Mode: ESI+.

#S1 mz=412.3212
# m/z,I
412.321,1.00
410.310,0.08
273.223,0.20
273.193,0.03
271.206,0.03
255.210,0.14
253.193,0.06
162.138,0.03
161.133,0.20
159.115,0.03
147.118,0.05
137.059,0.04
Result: Ion formula C27H42NO2+; adduct and structure open. Estimated probability 0.95. Retention time: 284 s.

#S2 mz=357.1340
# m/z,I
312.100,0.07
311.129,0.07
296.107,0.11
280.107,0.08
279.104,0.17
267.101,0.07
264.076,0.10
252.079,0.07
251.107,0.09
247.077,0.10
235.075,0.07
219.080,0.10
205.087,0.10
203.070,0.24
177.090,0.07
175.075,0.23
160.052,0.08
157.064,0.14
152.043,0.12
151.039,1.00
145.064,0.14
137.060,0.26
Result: Ion formula C20H21O6+; adduct and structure open. Estimated probability 1.00. Retention time: 286 s.
Candidates, with the chance of each: Pluviatilol, COc1cc(C2OCC3C(c4ccc5c(c4)OCO5)OCC23)ccc1O as [M+H]+, p=0.30; 6-hydroxypinoresinol, COc1cc(C2OCC3C2COC3(O)c2ccc(O)c(OC)c2)ccc1O as [M+H-H2O]+, p=0.10; COc1cc(C2OCC3(OC3c3ccc(O)c(OC)c3)C2CO)ccc1O as [M+H-H2O]+, p=0.04; none of these, p=0.56

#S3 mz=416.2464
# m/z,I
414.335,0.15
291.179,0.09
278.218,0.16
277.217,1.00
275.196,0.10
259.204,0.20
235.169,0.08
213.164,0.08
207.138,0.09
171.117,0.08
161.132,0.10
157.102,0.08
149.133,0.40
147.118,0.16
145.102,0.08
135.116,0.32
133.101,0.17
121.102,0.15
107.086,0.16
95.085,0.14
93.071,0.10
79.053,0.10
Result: Ion formula C21H38NO5S+; adduct and structure open. Estimated probability 1.00. Retention time: 295 s.

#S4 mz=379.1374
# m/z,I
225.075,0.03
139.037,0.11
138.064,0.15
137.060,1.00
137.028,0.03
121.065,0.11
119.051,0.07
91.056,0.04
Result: Ion C19H23O8+, likely [M+H]+ of C19H22O8; structure open. Class: Phenols. Estimated probability 0.91. Retention time: 306 s.
Candidates for C19H22O8 [M+H]+, with the chance of each: Oleuropein aglycone, CC=C1C(O)OC=C(C(=O)OC)C1CC(=O)OCCc1ccc(O)c(O)c1, p=0.30; 2-(3,4-Dihydroxyphenylethyl)-6-epi-elenaiate, COC(=O)C1=COC(C)C(C=O)C1CC(=O)OCCc1ccc(O)c(O)c1, p=0.27; CC=C(C=O)C(CC(=O)OCCc1ccc(O)c(O)c1)C(C=O)C(=O)OC, p=0.03; none of these, p=0.40

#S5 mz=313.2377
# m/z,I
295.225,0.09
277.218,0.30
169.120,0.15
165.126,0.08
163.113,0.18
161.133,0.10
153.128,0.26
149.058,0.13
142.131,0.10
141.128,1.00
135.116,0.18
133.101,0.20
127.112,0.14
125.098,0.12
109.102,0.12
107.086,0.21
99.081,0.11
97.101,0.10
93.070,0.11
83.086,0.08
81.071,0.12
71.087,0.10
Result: Peaks explained: 153.128 C10H17O+, 141.128 C9H17O+, 133.101 C10H13+, 107.086 C8H11+. Ion formula C18H33O4+; adduct and structure open. Estimated probability 1.00. Retention time: 333 s.

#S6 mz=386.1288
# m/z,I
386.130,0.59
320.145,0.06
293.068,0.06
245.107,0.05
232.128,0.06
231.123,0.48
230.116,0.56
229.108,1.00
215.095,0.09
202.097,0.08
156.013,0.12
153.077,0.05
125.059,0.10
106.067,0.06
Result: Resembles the [M+H]+ spectrum of Sulfapyrazole (Cc1cc(NS(=O)(=O)c2ccc(N)cc2)n(-c2ccccc2)n1, m/z 329.1067); the precursor differs by +C2H3NO. So [M+H]+ of C18H19N5O3S. The link is tentative. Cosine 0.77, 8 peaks. Retention time: 352 s.

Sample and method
Source given for the study: food metagenome
MS platform: maXis
Sample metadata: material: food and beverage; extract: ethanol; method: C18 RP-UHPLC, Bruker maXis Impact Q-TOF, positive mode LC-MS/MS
Project: Global Foodomics dataset 3500
MassIVE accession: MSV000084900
